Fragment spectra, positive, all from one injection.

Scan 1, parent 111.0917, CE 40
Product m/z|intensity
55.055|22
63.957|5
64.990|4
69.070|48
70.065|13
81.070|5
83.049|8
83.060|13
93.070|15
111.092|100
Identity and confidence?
Ion formula C6H11N2+; adduct and structure open. Eluted at 22.3 min.
Annotated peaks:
- 55.055: C4H7+ (loss of C2H4N2)
- 69.070: C5H9+ (loss of CH2N2)
- 70.065: C4H8N+ (loss of C2H3N)
- 83.060: C4H7N2+ (loss of C2H4)
- 111.092: precursor

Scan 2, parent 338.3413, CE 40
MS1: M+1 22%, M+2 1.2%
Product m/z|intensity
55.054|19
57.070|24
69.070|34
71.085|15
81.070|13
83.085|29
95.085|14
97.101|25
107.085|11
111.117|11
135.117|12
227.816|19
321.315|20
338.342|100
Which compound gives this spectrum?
[M+H]+ of FA 22:1 amide, C22H43NO; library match, given at the level the spectrum supports. Belongs to fatty acid amide. Eluted at 22.2 min.
Annotated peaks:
- 55.054: C4H7+
- 57.070: C4H9+
- 69.070: C5H9+
- 71.085: C5H11+
- 81.070: C6H9+
- 83.085: C6H11+
- 95.085: C7H11+
- 97.101: C7H13+
- 107.085: C8H11+
- 111.117: C8H15+
- 135.117: C10H15+
- 321.315: C22H41O+ (loss of NH3)
- 338.342: precursor

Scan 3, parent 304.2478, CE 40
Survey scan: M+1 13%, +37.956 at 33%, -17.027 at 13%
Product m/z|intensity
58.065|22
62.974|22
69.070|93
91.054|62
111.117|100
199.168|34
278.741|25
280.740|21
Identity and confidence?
Ion formula C16H34NO4+; adduct and structure open. Eluted at 22.2 min.
Annotated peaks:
- 69.070: C5H9+
- 91.054: C7H7+
- 111.117: C8H15+
- 199.168: C12H23O2+

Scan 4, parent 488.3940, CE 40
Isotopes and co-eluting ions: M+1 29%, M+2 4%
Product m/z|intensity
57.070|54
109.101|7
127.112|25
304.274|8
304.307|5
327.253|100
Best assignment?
Ion formula probably C27H54NO6+. Eluted at 22.2 min.
Annotated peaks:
- 57.070: C4H9+
- 109.101: C8H13+
- 127.112: C8H15O+
- 327.253: C19H35O4+

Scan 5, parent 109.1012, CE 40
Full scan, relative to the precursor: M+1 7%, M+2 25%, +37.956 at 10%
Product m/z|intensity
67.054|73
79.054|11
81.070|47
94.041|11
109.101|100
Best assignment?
Ion formula C8H13+; adduct and structure open. Possibly formed in the source. Eluted at 22.2 min.
Annotated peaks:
- 67.054: C5H7+ (loss of C3H6)
- 79.054: C6H7+ (loss of C2H6)
- 81.070: C6H9+ (loss of C2H4)
- 109.101: precursor

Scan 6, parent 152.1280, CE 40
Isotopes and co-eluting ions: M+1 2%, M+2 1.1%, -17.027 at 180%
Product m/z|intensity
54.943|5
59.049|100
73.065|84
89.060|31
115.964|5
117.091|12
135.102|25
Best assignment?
C6H18NO3+; most likely C6H14O3 as [M+NH4]+. No structure assigned. Likely class: Organooxygen compounds. Eluted at 22.3 min.
Annotated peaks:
- 59.049: C3H7O+ (loss of C3H11NO2)
- 73.065: C4H9O+ (loss of C2H9NO2)
- 89.060: C4H9O2+ (loss of C2H9NO)
- 117.091: C6H13O2+ (loss of H2O + NH3)
- 135.102: C6H15O3+ (loss of NH3)

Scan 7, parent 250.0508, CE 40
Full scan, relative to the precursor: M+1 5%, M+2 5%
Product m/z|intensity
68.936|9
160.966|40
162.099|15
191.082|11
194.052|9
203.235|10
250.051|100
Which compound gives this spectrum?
Unassigned. Eluted at 22.3 min.

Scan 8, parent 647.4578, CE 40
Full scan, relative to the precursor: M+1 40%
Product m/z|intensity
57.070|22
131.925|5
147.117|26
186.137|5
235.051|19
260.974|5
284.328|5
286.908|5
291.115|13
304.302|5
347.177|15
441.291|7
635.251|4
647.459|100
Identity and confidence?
C42H64O3P+; most likely C42H63O3P as [M+H]+. No structure assigned. Likely class: Benzene and substituted derivatives. Eluted at 22.2 min.
Annotated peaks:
- 57.070: C4H9+
- 147.117: C11H15+
- 235.051: C12H12O3P+
- 347.177: C20H28O3P+
- 647.459: precursor
Ranked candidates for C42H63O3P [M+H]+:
- Irgafos 168, CC(C)(C)c1ccc(OP(Oc2ccc(C(C)(C)C)cc2C(C)(C)C)Oc2ccc(C(C)(C)C)cc2C(C)(C)C)c(C(C)(C)C)c1: 29%
- tris(3,5-ditert-butylphenyl) phosphite, CC(C)(C)c1cc(OP(Oc2cc(C(C)(C)C)cc(C(C)(C)C)c2)Oc2cc(C(C)(C)C)cc(C(C)(C)C)c2)cc(C(C)(C)C)c1: 14%
- tris(2,3-ditert-butylphenyl) phosphite, CC(C)(C)c1cccc(OP(Oc2cccc(C(C)(C)C)c2C(C)(C)C)Oc2cccc(C(C)(C)C)c2C(C)(C)C)c1C(C)(C)C: 6%
- tris(2,5-ditert-butylphenyl) phosphite, CC(C)(C)c1ccc(C(C)(C)C)c(OP(Oc2cc(C(C)(C)C)ccc2C(C)(C)C)Oc2cc(C(C)(C)C)ccc2C(C)(C)C)c1: 5%
- tris(2,6-ditert-butylphenyl) phosphite, CC(C)(C)c1cccc(C(C)(C)C)c1OP(Oc1c(C(C)(C)C)cccc1C(C)(C)C)Oc1c(C(C)(C)C)cccc1C(C)(C)C: 4%
- none of these: 42%

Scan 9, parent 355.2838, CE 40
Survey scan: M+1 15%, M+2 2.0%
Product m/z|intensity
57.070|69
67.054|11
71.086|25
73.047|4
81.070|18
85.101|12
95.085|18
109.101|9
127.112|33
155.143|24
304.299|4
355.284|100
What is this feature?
Ion formula C21H39O4+; adduct and structure open. Likely class: Glycerolipids. Possibly formed in the source. Eluted at 22.2 min.
Annotated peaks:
- 57.070: C4H9+
- 67.054: C5H7+
- 71.086: C5H11+
- 81.070: C6H9+
- 85.101: C6H13+
- 95.085: C7H11+
- 109.101: C8H13+
- 127.112: C8H15O+
- 155.143: C10H19O+
- 355.284: precursor

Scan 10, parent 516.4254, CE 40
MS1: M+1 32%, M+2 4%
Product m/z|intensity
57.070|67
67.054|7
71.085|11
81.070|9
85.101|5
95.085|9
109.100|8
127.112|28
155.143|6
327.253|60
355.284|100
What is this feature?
C29H58NO6+; most likely C29H54O6 as [M+NH4]+. No structure assigned. Likely class: Glycerolipids. Eluted at 22.2 min.
Annotated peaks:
- 57.070: C4H9+
- 67.054: C5H7+
- 71.085: C5H11+
- 81.070: C6H9+
- 85.101: C6H13+
- 95.085: C7H11+
- 109.100: C8H13+
- 127.112: C8H15O+
- 155.143: C10H19O+
- 327.253: C19H35O4+
- 355.284: C21H39O4+

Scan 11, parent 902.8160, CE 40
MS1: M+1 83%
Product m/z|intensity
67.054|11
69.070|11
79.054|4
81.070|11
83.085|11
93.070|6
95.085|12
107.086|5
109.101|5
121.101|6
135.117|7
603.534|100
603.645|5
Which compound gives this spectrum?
[M+NH4]+ of TG 54:3, C57H104O6 (rule-based lipid annotation). Eluted at 22.2 min.
Annotated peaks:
- 67.054: C5H7+
- 69.070: C5H9+
- 79.054: C6H7+
- 81.070: C6H9+
- 83.085: C6H11+
- 93.070: C7H9+
- 95.085: C7H11+
- 107.086: C8H11+
- 109.101: C8H13+
- 121.101: C9H13+
- 135.117: C10H15+
- 603.534: C39H71O4+
- 603.645: C42H83O+

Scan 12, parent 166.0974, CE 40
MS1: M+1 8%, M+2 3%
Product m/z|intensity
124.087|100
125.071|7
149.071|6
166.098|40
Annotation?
Ion formula C8H12N3O+; adduct and structure open. Likely class: Organonitrogen compounds. Eluted at 22.2 min.
Annotated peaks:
- 124.087: C6H10N3+ (loss of C2H2O)
- 125.071: C6H9N2O+ (loss of C2H3N)
- 149.071: C8H9N2O+ (loss of NH3)
- 166.098: precursor

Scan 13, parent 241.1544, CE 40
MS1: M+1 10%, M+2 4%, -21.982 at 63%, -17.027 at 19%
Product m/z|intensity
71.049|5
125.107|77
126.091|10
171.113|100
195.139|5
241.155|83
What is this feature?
Ion formula C12H21N2O3+; adduct and structure open. Likely class: Carboxylic acids and derivatives. Eluted at 22.3 min.
Annotated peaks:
- 71.049: C4H7O+
- 125.107: C7H13N2+
- 126.091: C7H12NO+
- 171.113: C8H15N2O2+ (loss of C4H6O)
- 241.155: precursor

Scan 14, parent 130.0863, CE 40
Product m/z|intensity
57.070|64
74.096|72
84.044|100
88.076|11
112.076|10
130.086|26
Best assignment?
C6H12NO2+; most likely C6H11NO2 as [M+H]+. No structure assigned. Eluted at 22.2 min.
Annotated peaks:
- 57.070: C4H9+ (loss of C2H3NO2)
- 74.096: C4H12N+ (loss of C2O2)
- 84.044: C4H6NO+ (loss of C2H6O)
- 88.076: C4H10NO+ (loss of C2H2O)
- 112.076: C6H10NO+ (loss of H2O)
- 130.086: precursor
Ranked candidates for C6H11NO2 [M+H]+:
- Pipecolic acid, O=C(O)C1CCCCN1: 37%
- N-(2-methylpropyl)-2-oxoacetamide, CC(C)CNC(=O)C=O: 4%
- none of these: 59%

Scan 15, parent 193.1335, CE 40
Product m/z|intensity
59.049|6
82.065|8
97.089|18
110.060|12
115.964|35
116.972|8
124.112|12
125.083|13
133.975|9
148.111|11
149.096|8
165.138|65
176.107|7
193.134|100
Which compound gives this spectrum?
Ion formula C11H17N2O+; adduct and structure open. Eluted at 22.3 min.
Annotated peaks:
- 59.049: C3H7O+
- 82.065: C5H8N+
- 110.060: C6H8NO+ (loss of C5H9N)
- 124.112: C8H14N+ (loss of C3H3NO)
- 148.111: C10H14N+ (loss of CH3NO)
- 149.096: C10H13O+ (loss of CH4N2)
- 165.138: C10H17N2+ (loss of CO)
- 176.107: C11H14NO+ (loss of NH3)
- 193.134: precursor

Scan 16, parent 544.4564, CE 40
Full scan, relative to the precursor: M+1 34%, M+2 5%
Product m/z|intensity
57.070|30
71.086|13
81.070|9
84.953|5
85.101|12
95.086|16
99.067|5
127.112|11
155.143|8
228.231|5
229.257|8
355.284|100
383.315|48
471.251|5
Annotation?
C31H62NO6+; most likely C31H58O6 as [M+NH4]+. No structure assigned. Likely class: Glycerolipids. Eluted at 22.2 min.
Annotated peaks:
- 57.070: C4H9+
- 71.086: C5H11+
- 81.070: C6H9+
- 85.101: C6H13+
- 95.086: C7H11+
- 127.112: C8H15O+
- 155.143: C10H19O+
- 228.231: C14H30NO+
- 355.284: C21H39O4+
- 383.315: C23H43O4+

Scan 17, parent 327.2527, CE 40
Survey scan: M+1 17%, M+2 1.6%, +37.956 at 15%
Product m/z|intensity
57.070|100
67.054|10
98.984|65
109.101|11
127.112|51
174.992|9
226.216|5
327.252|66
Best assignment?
Ion formula C19H35O4+; adduct and structure open. Possibly formed in the source. Eluted at 22.2 min.
Annotated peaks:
- 57.070: C4H9+
- 67.054: C5H7+
- 109.101: C8H13+
- 127.112: C8H15O+
- 327.252: precursor

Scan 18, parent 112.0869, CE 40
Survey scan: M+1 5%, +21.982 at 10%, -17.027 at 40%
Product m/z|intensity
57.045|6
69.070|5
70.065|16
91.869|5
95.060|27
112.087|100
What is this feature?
C5H10N3+; most likely C5H9N3 as [M+H]+. No structure assigned. Eluted at 22.3 min.
Annotated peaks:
- 57.045: C2H5N2+ (loss of C3H5N)
- 70.065: C4H8N+ (loss of CH2N2)
- 95.060: C5H7N2+ (loss of NH3)
- 112.087: precursor
Ranked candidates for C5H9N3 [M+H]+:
- 2,5-dihydropyrrole-1-carboximidamide, N=C(N)N1CC=CC1: 6%
- 6-methyl-4,5-dihydropyrimidin-2-amine, CC1=NC(N)=NCC1: 6%
- Histamine, NCCc1c[nH]cn1: 5%
- none of these: 83%

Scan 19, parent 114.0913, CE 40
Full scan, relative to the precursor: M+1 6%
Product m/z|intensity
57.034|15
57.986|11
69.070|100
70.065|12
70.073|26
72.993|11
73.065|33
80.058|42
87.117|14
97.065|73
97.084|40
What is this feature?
Ion formula C6H12NO+; adduct and structure open. Eluted at 22.3 min.
Annotated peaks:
- 57.034: C3H5O+ (loss of C3H7N)
- 69.070: C5H9+ (loss of CH3NO)
- 70.065: C4H8N+ (loss of C2H4O)
- 73.065: C4H9O+ (loss of C2H3N)
- 97.065: C6H9O+ (loss of NH3)

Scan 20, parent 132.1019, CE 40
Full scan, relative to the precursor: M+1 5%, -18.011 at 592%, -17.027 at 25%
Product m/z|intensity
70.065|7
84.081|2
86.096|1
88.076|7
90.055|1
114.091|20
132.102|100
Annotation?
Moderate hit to 4-(2-Hydroxyethyl)morpholine, N1(CCO)CCOCC1; C6H13NO2 as [M+H]+. The formula is firmer than the structure. Eluted at 22.2 min.
Annotated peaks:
- 70.065: C4H8N+ (loss of C2H6O2)
- 84.081: C5H10N+ (loss of CH4O2)
- 86.096: C5H12N+ (loss of CH2O2)
- 88.076: C4H10NO+ (loss of C2H4O)
- 114.091: C6H12NO+ (loss of H2O)
- 132.102: precursor

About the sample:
MS platform: Thermo Q Exactive HF-X Orbitrap
Study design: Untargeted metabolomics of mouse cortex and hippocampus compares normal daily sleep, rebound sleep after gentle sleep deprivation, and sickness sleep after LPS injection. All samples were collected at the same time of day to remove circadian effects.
Run details: method: data-dependent MS/MS, positive mode; run type: pooled QC; chromatography: HILIC; SeQuant ZIC- pHILIC (150 x 2.1mm,5um); material: Brain
Study: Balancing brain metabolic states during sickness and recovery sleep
